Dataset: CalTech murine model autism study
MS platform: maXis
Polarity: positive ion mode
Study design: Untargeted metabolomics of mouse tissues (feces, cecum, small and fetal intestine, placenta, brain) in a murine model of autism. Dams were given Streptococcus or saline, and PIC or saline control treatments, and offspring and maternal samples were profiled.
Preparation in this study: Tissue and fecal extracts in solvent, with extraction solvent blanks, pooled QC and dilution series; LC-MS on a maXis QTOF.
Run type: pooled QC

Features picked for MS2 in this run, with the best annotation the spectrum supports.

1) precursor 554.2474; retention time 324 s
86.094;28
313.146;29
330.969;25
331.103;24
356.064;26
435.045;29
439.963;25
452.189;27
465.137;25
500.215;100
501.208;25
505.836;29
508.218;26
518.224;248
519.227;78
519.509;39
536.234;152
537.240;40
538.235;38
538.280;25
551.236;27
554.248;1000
Fragment formulas: 536.234 C31H28F2N7+, 331.103 C21H13F2N2+. Formula only (level 4): ion C31H30F2N7O+; adduct uncertain.

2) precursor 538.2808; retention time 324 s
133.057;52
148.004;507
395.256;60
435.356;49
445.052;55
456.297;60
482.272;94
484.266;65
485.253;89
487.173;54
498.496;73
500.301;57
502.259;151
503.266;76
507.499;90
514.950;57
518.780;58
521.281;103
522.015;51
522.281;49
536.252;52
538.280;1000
Ion formula C26H45NNaO7S+; adduct and structure open. Class: Steroids and steroid derivatives.

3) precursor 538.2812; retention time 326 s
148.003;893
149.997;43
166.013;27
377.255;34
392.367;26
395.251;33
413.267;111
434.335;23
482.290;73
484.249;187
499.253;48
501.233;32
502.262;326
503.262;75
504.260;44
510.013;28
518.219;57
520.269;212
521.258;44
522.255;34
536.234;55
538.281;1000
[M+Na]+ of C26H45NO7S. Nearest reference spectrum Taurocholic acid, CC(CCC(=O)NCCS(=O)(=O)O)C1CCC2C3C(O)CC4CC(O)CCC4(C)C3CC(O)C12C; the fit is partial, so an isomer is as likely. Alternative with the same formula: taurohyocholic acid (CC(CCC(=O)NCCS(=O)(=O)O)C1CCC2C3C(O)C(O)C4CC(O)CCC4(C)C3CCC12C). Belongs to Lipids and lipid-like molecules / Steroids and steroid derivatives.

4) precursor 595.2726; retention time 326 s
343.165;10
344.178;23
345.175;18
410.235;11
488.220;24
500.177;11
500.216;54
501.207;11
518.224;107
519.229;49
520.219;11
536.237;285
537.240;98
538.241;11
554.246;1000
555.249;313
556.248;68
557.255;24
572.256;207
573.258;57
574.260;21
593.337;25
No annotation.

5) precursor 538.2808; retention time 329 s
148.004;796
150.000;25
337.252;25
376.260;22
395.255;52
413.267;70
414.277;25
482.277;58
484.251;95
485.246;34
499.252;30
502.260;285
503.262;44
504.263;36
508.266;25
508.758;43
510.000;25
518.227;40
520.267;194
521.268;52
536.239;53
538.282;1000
[M+Na]+ of C26H45NO7S. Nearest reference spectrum Taurocholic acid, CC(CCC(=O)NCCS(=O)(=O)O)C1CCC2C3C(O)CC4CC(O)CCC4(C)C3CC(O)C12C; the fit is partial, so an isomer is as likely. The spectrum does not separate it from taurohyocholic acid (CC(CCC(=O)NCCS(=O)(=O)O)C1CCC2C3C(O)C(O)C4CC(O)CCC4(C)C3CCC12C).

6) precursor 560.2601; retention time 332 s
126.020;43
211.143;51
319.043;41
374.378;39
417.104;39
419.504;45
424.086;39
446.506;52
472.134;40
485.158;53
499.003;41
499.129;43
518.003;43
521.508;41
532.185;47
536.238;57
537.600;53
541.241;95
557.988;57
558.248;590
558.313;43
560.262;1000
No confident match or formula.

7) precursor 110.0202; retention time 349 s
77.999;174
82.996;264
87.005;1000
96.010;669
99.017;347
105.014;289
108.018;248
Unknown.

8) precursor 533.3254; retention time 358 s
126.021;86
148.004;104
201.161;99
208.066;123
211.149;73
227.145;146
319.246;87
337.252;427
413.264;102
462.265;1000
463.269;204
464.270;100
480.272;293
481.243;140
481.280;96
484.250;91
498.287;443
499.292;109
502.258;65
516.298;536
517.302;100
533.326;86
Losses: H3N (ammonia) to 516.298. C26H45NO7S, [M+NH4]+: Taurocholic acid or an isomer (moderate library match). CC(CCC(=O)NCCS(=O)(=O)O)C1CCC2C3C(O)CC4CC(O)CCC4(C)C3CC(O)C12C

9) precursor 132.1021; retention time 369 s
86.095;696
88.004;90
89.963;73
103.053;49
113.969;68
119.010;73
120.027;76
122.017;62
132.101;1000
Likely formula C6H13NO2 ([M+H]+, ion C6H14NO2+). Class: Carboxylic acids and derivatives.
Chance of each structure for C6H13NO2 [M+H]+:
  Isoleucine, CCC(C)C(N)C(=O)O (18%)
  Leucine, CC(C)CC(N)C(=O)O (4%)
  not listed (78%)

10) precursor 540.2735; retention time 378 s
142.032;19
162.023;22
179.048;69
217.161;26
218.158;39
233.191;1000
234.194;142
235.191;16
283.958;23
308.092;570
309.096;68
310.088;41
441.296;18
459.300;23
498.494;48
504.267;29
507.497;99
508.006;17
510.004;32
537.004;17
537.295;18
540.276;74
Likely formula C26H41N3O7S ([M+H]+, ion C26H42N3O7S+).

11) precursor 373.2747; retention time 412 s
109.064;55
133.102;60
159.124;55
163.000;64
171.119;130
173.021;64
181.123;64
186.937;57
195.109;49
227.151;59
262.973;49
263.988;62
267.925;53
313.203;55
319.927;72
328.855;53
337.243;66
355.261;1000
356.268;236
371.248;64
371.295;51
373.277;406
Ion formula C24H37O3+; adduct and structure open.

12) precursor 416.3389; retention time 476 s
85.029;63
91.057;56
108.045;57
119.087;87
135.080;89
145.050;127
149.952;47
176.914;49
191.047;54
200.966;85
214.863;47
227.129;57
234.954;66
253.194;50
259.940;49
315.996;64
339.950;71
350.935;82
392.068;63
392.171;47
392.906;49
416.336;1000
[M+H]+ of CAR 16:0;O, C23H45NO5 (rule-based lipid annotation).

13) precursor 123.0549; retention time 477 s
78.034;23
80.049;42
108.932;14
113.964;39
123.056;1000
Likely formula C6H6N2O ([M+H]+, ion C6H7N2O+).
Chance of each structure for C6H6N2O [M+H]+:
  Nicotinamide, NC(=O)c1cccnc1 (48%)
  Isonicotinamide, NC(=O)c1ccncc1 (9%)
  not listed (43%)

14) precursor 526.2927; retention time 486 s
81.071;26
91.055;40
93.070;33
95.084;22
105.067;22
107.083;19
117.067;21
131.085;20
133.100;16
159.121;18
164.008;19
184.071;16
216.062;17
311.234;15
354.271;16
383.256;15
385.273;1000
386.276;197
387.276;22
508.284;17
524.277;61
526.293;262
Level 3: LPE 22:6 | C27H44NO7P | [M+H]+.

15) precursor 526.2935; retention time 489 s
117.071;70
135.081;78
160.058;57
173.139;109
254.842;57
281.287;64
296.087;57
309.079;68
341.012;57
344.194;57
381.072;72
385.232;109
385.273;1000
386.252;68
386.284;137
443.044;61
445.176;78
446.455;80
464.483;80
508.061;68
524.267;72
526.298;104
lysophosphatidylethanolamine; LPE 22:6; C27H44NO7P; [M+H]+.

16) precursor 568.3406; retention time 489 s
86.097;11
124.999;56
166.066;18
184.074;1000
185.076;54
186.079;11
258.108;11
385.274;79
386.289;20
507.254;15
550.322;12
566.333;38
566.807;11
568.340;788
Fragment formulas: 385.274 C25H37O3+, 184.074 C5H15NO4P+, 124.999 C2H6O4P+. Ion formula C30H51NO7P+; adduct and structure open. Class: Glycerophospholipids.

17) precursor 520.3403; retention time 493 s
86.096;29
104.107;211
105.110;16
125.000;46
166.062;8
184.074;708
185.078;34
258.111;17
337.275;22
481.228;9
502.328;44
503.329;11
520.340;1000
Peaks explained: 502.328 C26H49NO6P+, 184.074 C5H15NO4P+, 125.000 C2H6O4P+, 104.107 C5H14NO+, 86.096 C5H12N+. Fragments are those of a lysophosphatidylcholine. Mass fits LPC 18:2, C26H50NO7P, as [M+H]+.

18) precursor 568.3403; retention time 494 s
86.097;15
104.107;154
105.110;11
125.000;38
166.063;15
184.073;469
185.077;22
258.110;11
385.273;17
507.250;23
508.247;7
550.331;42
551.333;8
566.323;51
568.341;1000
Peaks explained: 550.331 C30H49NO6P+, 184.073 C5H15NO4P+, 125.000 C2H6O4P+, 104.107 C5H14NO+. [M+H]+ of LPC 22:6, C30H50NO7P (rule-based lipid annotation).

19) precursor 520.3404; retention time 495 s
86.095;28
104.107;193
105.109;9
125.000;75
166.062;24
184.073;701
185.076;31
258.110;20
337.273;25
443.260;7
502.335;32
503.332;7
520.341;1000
Fragments are those of a lysophosphatidylcholine. Mass fits LPC 18:2, C26H50NO7P, as [M+H]+.

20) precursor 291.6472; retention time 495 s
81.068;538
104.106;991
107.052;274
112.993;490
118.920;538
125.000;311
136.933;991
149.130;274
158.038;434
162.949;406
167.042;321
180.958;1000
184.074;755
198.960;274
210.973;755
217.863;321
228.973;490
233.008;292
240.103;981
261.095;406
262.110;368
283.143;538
No confident match or formula.

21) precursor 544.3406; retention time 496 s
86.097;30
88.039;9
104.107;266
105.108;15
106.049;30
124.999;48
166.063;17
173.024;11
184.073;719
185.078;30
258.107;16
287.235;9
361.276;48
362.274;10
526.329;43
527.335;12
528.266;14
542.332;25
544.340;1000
Fragments are those of a lysophosphatidylcholine. Mass fits LPC 20:4, C28H50NO7P, as [M+H]+.

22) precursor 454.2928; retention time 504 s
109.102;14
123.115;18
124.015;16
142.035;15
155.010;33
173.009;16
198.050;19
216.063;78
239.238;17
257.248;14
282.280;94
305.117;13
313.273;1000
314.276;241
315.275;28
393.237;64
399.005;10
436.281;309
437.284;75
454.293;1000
lysophosphatidylethanolamine; LPE 16:0; C21H44NO7P; [M+H]+.

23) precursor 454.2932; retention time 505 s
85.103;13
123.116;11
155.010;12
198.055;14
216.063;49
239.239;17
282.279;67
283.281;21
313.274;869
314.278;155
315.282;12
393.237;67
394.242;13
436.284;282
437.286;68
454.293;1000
[M+H]+ of LPE 16:0, C21H44NO7P (rule-based lipid annotation).

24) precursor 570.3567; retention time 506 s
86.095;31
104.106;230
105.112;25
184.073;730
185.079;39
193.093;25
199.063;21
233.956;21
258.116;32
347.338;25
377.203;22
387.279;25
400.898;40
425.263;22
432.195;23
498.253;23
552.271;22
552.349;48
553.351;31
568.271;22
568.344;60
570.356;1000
Fragments are those of a lysophosphatidylcholine. Mass fits LPC 22:5, C30H52NO7P, as [M+H]+. Double-bond position and branching are not determined.

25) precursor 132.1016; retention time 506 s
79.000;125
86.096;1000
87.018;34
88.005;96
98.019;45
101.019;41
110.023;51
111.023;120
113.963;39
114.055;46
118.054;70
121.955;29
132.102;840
Likely formula C6H13NO2 ([M+H]+, ion C6H14NO2+). Class: Carboxylic acids and derivatives.
